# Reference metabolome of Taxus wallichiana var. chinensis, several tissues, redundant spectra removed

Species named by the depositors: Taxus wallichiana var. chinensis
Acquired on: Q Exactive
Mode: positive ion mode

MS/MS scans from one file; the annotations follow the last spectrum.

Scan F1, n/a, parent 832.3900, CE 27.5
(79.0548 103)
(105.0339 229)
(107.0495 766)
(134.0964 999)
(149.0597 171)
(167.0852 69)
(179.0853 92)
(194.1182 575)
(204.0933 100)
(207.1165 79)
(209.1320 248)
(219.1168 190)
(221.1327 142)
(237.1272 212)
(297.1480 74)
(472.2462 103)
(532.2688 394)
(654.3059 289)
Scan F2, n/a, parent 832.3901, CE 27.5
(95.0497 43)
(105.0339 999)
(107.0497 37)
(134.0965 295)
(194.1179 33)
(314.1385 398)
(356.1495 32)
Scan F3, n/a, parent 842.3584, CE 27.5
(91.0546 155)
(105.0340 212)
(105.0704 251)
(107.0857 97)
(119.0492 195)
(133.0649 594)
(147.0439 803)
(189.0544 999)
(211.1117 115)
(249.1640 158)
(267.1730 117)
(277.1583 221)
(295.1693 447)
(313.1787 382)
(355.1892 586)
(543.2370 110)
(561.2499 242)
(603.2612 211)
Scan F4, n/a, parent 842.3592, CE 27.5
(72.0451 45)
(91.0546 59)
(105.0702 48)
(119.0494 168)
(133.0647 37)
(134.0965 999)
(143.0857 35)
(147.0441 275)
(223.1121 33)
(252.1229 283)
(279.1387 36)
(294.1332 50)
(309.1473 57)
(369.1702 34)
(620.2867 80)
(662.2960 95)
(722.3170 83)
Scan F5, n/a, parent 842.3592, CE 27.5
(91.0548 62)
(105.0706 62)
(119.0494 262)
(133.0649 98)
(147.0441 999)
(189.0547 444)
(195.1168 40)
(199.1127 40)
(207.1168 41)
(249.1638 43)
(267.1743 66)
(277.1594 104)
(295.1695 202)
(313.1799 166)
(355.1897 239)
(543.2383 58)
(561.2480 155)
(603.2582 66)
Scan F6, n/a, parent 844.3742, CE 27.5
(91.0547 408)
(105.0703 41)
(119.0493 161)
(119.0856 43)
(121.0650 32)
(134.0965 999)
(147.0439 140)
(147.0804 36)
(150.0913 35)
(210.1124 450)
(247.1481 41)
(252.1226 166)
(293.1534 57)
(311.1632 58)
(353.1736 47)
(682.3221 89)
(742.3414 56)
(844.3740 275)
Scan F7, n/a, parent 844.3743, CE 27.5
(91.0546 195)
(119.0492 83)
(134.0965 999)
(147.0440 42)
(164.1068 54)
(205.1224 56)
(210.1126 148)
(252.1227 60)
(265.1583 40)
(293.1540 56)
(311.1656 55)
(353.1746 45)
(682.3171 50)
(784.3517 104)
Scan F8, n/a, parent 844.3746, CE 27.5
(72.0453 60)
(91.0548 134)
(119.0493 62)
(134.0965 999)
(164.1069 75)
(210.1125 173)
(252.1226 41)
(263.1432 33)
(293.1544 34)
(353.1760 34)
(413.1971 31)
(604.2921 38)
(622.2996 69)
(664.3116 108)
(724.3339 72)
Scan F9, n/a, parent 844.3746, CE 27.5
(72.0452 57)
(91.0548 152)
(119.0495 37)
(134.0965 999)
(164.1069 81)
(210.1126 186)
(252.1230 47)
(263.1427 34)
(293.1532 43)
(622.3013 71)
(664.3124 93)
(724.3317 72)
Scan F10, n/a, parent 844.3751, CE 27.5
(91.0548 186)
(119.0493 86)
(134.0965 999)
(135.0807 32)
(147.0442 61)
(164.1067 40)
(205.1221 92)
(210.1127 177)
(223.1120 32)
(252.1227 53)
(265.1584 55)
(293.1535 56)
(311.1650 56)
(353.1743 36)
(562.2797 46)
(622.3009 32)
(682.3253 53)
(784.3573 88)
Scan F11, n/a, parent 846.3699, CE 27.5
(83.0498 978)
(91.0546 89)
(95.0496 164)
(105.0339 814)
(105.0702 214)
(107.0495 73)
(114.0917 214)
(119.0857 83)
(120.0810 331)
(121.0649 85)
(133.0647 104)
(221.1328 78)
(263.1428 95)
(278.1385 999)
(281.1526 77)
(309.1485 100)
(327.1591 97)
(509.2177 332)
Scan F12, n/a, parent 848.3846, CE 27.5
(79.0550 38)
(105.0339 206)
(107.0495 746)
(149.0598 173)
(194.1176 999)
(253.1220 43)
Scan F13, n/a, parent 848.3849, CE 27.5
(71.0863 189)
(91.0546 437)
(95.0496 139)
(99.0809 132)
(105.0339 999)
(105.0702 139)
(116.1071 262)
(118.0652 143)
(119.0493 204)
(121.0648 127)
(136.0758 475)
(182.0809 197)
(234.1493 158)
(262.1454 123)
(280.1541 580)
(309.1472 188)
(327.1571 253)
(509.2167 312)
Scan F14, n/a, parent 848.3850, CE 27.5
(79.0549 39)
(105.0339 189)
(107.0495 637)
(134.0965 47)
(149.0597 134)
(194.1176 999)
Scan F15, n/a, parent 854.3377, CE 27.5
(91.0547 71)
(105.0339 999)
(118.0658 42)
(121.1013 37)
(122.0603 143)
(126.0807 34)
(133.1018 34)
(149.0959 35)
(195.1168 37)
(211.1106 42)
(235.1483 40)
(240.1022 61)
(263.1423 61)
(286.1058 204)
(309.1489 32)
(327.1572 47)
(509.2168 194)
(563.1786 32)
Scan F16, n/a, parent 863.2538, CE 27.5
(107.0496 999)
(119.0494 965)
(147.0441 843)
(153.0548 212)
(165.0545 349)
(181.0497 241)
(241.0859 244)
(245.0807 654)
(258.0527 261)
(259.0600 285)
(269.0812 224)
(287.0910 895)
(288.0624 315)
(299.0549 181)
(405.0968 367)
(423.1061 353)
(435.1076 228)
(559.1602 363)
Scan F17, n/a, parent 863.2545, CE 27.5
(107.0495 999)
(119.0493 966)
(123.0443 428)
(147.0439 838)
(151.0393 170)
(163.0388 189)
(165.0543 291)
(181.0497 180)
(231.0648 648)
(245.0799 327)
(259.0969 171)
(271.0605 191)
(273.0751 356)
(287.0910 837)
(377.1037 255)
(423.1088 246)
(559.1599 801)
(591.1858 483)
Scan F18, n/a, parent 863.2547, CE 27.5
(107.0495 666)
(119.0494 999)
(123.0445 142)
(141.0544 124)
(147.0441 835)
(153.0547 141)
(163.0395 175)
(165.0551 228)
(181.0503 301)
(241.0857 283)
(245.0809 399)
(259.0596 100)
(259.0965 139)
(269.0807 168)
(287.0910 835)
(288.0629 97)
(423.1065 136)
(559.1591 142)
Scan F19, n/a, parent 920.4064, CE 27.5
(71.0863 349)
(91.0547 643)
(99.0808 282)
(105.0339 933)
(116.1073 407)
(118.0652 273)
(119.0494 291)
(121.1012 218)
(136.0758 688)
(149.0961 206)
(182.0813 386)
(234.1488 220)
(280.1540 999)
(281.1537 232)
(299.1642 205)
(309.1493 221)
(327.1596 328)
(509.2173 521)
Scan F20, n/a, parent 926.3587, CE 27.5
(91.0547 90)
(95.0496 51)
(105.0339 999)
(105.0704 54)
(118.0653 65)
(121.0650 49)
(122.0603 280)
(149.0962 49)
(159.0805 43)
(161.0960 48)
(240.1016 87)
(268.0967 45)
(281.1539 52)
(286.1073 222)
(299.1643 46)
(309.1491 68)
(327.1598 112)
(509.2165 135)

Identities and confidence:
F1 (832.3900): Likely formula C46H57NO13 ([M+H]+, ion C46H58NO13+). Class: Prenol lipids.
Fragment ions: 654.3059 C39H44NO8+; 532.2688 C32H38NO6+; 472.2462 C27H36O7+•; 297.1480 C19H21O3+; 237.1272 C17H17O+; 221.1327 C17H17+; 219.1168 C17H15+; 209.1320 C16H17+; 207.1165 C16H15+; 204.0933 C16H12+•; 194.1182 C11H16NO2+; 179.0853 C14H11+; 167.0852 C13H11+; 149.0597 C9H9O2+; 134.0964 C9H12N+; 107.0495 C7H7O+; 105.0339 C7H5O+; 79.0548 C6H7+
F2 (832.3901): Composition C46H58NO13+; not identified further. Class: Prenol lipids.
Fragment ions: 314.1385 C18H20NO4+; 134.0965 C9H12N+; 105.0339 C7H5O+; 95.0497 C6H7O+
F3 (842.3584): Likely formula C43H52O16 ([M+NH4]+, ion C43H56NO16+).
Fragment ions: 603.2612 C35H39O9+; 561.2499 C33H37O8+; 543.2370 C33H35O7+; 295.1693 C20H23O2+; 277.1583 C20H21O+; 249.1640 C19H21+; 211.1117 C15H15O+; 189.0544 C11H9O3+; 147.0439 C9H7O2+; 133.0649 C9H9O+; 119.0492 C8H7O+; 107.0857 C8H11+; 105.0704 C8H9+; 105.0340 C7H5O+; 91.0546 C7H7+
F4 (842.3592): Likely formula C43H55NO16 ([M+H]+, ion C43H56NO16+). (p = 0.97).
Fragment ions: 722.3170 C39H48NO12+; 662.2960 C37H44NO10+; 620.2867 C35H42NO9+; 294.1332 C15H20NO5+; 252.1229 C13H18NO4+; 147.0441 C9H7O2+; 134.0965 C9H12N+; 119.0494 C8H7O+; 105.0702 C8H9+; 91.0546 C7H7+; 72.0451 C3H6NO+
F5 (842.3592): Likely formula C43H52O16 ([M+NH4]+, ion C43H56NO16+).
Fragment ions: 603.2582 C35H39O9+; 561.2480 C33H37O8+; 543.2383 C33H35O7+; 355.1897 C22H27O4+; 313.1799 C20H25O3+; 295.1695 C20H23O2+; 277.1594 C20H21O+; 267.1743 C19H23O+; 249.1638 C19H21+; 207.1168 C16H15+; 199.1127 C14H15O+; 195.1168 C15H15+; 189.0547 C11H9O3+; 147.0441 C9H7O2+; 133.0649 C9H9O+; 119.0494 C8H7O+; 105.0706 C8H9+; 91.0548 C7H7+
F6 (844.3742): Likely formula C43H57NO16 ([M+H]+, ion C43H58NO16+).
Fragment ions: 844.3740 C43H58NO16+ (precursor); 682.3221 C37H48NO11+; 293.1534 C20H21O2+; 252.1226 C13H18NO4+; 247.1481 C19H19+; 210.1124 C11H16NO3+; 147.0439 C9H7O2+; 134.0965 C9H12N+; 119.0856 C9H11+; 119.0493 C8H7O+; 105.0703 C8H9+; 91.0547 C7H7+
F7 (844.3743): Likely formula C43H57NO16 ([M+H]+, ion C43H58NO16+). (p = 0.92).
Fragment ions: 353.1746 C22H25O4+; 293.1540 C20H21O2+; 265.1583 C19H21O+; 252.1227 C13H18NO4+; 210.1126 C11H16NO3+; 205.1224 C13H17O2+; 164.1068 C10H14NO+; 147.0440 C9H7O2+; 134.0965 C9H12N+; 119.0492 C8H7O+; 91.0546 C7H7+
F8 (844.3746): Likely formula C43H57NO16 ([M+H]+, ion C43H58NO16+). (p = 0.91).
Fragment ions: 724.3339 C39H50NO12+; 664.3116 C37H46NO10+; 252.1226 C13H18NO4+; 210.1125 C11H16NO3+; 164.1069 C10H14NO+; 134.0965 C9H12N+; 119.0493 C8H7O+; 91.0548 C7H7+; 72.0453 C3H6NO+
F9 (844.3746): Likely formula C43H57NO16 ([M+H]+, ion C43H58NO16+).
Fragment ions: 724.3317 C39H50NO12+; 664.3124 C37H46NO10+; 622.3013 C35H44NO9+; 293.1532 C20H21O2+; 252.1230 C13H18NO4+; 210.1126 C11H16NO3+; 164.1069 C10H14NO+; 134.0965 C9H12N+; 91.0548 C7H7+; 72.0452 C3H6NO+
F10 (844.3751): Likely formula C43H57NO16 ([M+H]+, ion C43H58NO16+).
Fragment ions: 562.2797 C33H40NO7+; 311.1650 C20H23O3+; 293.1535 C20H21O2+; 265.1584 C19H21O+; 252.1227 C13H18NO4+; 210.1127 C11H16NO3+; 205.1221 C13H17O2+; 164.1067 C10H14NO+; 147.0442 C9H7O2+; 134.0965 C9H12N+; 119.0493 C8H7O+; 91.0548 C7H7+
F11 (846.3699): Likely formula C46H55NO14 ([M+H]+, ion C46H56NO14+). Class: Prenol lipids. (p = 0.97).
Candidates for C46H55NO14 [M+H]+, with the chance of each: CC=C(C)C(=O)N(C)C(c1ccccc1)C(O)C(=O)OC1CC2(O)C(OC(=O)c3ccccc3)C3C4(OC(C)=O)COC4CC(O)C3(C)C(=O)C(OC(C)=O)C(=C1C)C2(C)C (in silico), p=0.08; 3",4"-Dehydrotaxol C, CCC=CCC(=O)NC(c1ccccc1)C(O)C(=O)OC1CC2(O)C(OC(=O)c3ccccc3)C3C4(OC(C)=O)COC4CC(O)C3(C)C(=O)C(OC(C)=O)C(=C1C)C2(C)C, p=0.03; something else, p=0.89
Fragment ions: 509.2177 C29H33O8+; 327.1591 C20H23O4+; 309.1485 C20H21O3+; 278.1385 C15H20NO4+; 263.1428 C19H19O+; 221.1328 C17H17+; 133.0647 C9H9O+; 121.0649 C8H9O+; 120.0810 C8H10N+; 119.0857 C9H11+; 114.0917 C6H12NO+; 107.0495 C7H7O+; 105.0702 C8H9+; 105.0339 C7H5O+; 95.0496 C6H7O+; 91.0546 C7H7+; 83.0498 C5H7O+
F12 (848.3846): Composition C46H58NO14+; not identified further. Class: Prenol lipids. (p = 0.98).
Fragment ions: 253.1220 C17H17O2+; 194.1176 C11H16NO2+; 149.0598 C9H9O2+; 107.0495 C7H7O+; 105.0339 C7H5O+
F13 (848.3849): Likely formula C46H57NO14 ([M+H]+, ion C46H58NO14+). Class: Prenol lipids. (p = 0.99).
Candidates for C46H57NO14 [M+H]+, with the chance of each: Taxol C, CCCCCC(=O)NC(c1ccccc1)C(O)C(=O)OC1CC2(O)C(OC(=O)c3ccccc3)C3C4(OC(C)=O)COC4CC(O)C3(C)C(=O)C(OC(C)=O)C(=C1C)C2(C)C, p=0.15; something else, p=0.85
Fragment ions: 509.2167 C29H33O8+; 280.1541 C15H22NO4+; 234.1493 C14H20NO2+; 182.0809 C9H12NO3+; 136.0758 C8H10NO+; 121.0648 C8H9O+; 119.0493 C8H7O+; 118.0652 C8H8N+; 116.1071 C6H14NO+; 105.0702 C8H9+; 105.0339 C7H5O+; 99.0809 C6H11O+; 95.0496 C6H7O+; 91.0546 C7H7+; 71.0863 C5H11+
F14 (848.3850): Composition C46H58NO14+; not identified further. Class: Prenol lipids. (p = 0.98).
Fragment ions: 194.1176 C11H16NO2+; 149.0597 C9H9O2+; 134.0965 C9H12N+; 107.0495 C7H7O+; 105.0339 C7H5O+
F15 (854.3377): Formula C47H51NO14, ion [M+H]+. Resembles Paclitaxel (CC(=O)OC1C(=O)C2(C)C(O)CC3OCC3(OC(C)=O)C2C(OC(=O)c2ccccc2)C2(O)CC(OC(=O)C(O)C(N=C(O)c3ccccc3)c3ccccc3)C(C)=C1C2(C)C) but not peak for peak; possibly an isomer. The spectrum does not separate it from Taxol (CC(=O)OC1=C2C(C)C(OC(=O)C(O)C(NC(=O)c3ccccc3)c3ccccc3)CC(O)(C(OC(=O)c3ccccc3)C3C4(OC(C)=O)COC4CC(O)C3(C)C1=O)C2(C)C). Class: Lipids and lipid-like molecules > Prenol lipids.
Fragment ions: 509.2168 C29H33O8+; 309.1489 C20H21O3+; 286.1058 C13H18O7+•; 263.1423 C19H19O+; 240.1022 C15H14NO2+; 195.1168 C15H15+; 149.0959 C10H13O+; 133.1018 C10H13+; 122.0603 C7H8NO+; 121.1013 C9H13+; 118.0658 C8H8N+; 105.0339 C7H5O+; 91.0547 C7H7+
F16 (863.2538): Likely formula C47H42O16 ([M+H]+, ion C47H43O16+). (p = 0.96).
Fragment ions: 559.1602 C31H27O10+; 435.1076 C24H19O8+; 405.0968 C23H17O7+; 299.0549 C16H11O6+; 288.0624 C15H12O6+•; 287.0910 C16H15O5+; 269.0812 C16H13O4+; 259.0600 C14H11O5+; 258.0527 C14H10O5+•; 245.0807 C14H13O4+; 241.0859 C15H13O3+; 181.0497 C9H9O4+; 165.0545 C9H9O3+; 153.0548 C8H9O3+; 147.0441 C9H7O2+; 119.0494 C8H7O+; 107.0496 C7H7O+
F17 (863.2545): Likely formula C47H42O16 ([M+H]+, ion C47H43O16+). (p = 0.96).
Fragment ions: 591.1858 C32H31O11+; 559.1599 C31H27O10+; 423.1088 C23H19O8+; 287.0910 C16H15O5+; 273.0751 C15H13O5+; 271.0605 C15H11O5+; 259.0969 C15H15O4+; 231.0648 C13H11O4+; 181.0497 C9H9O4+; 165.0543 C9H9O3+; 163.0388 C9H7O3+; 151.0393 C8H7O3+; 147.0439 C9H7O2+; 123.0443 C7H7O2+; 119.0493 C8H7O+; 107.0495 C7H7O+
F18 (863.2547): Likely formula C47H42O16 ([M+H]+, ion C47H43O16+). (p = 0.97).
Fragment ions: 559.1591 C31H27O10+; 423.1065 C23H19O8+; 287.0910 C16H15O5+; 269.0807 C16H13O4+; 259.0965 C15H15O4+; 259.0596 C14H11O5+; 245.0809 C14H13O4+; 241.0857 C15H13O3+; 181.0503 C9H9O4+; 165.0551 C9H9O3+; 163.0395 C9H7O3+; 153.0547 C8H9O3+; 147.0441 C9H7O2+; 141.0544 C7H9O3+; 123.0445 C7H7O2+; 119.0494 C8H7O+; 107.0495 C7H7O+
F19 (920.4064): Likely formula C49H61NO16 ([M+H]+, ion C49H62NO16+). Class: Prenol lipids. (p = 0.97).
Fragment ions: 509.2173 C29H33O8+; 327.1596 C20H23O4+; 309.1493 C20H21O3+; 299.1642 C19H23O3+; 281.1537 C19H21O2+; 280.1540 C15H22NO4+; 234.1488 C14H20NO2+; 182.0813 C9H12NO3+; 149.0961 C10H13O+; 136.0758 C8H10NO+; 121.1012 C9H13+; 119.0494 C8H7O+; 118.0652 C8H8N+; 116.1073 C6H14NO+; 105.0339 C7H5O+; 99.0808 C6H11O+; 91.0547 C7H7+; 71.0863 C5H11+
F20 (926.3587): Likely formula C50H55NO16 ([M+H]+, ion C50H56NO16+). Class: Prenol lipids.
Fragment ions: 509.2165 C29H33O8+; 327.1598 C20H23O4+; 309.1491 C20H21O3+; 299.1643 C19H23O3+; 286.1073 C16H16NO4+; 281.1539 C19H21O2+; 268.0967 C16H14NO3+; 240.1016 C15H14NO2+; 161.0960 C11H13O+; 159.0805 C11H11O+; 149.0962 C10H13O+; 122.0603 C7H8NO+; 121.0650 C8H9O+; 118.0653 C8H8N+; 105.0704 C8H9+; 105.0339 C7H5O+; 95.0496 C6H7O+; 91.0547 C7H7+
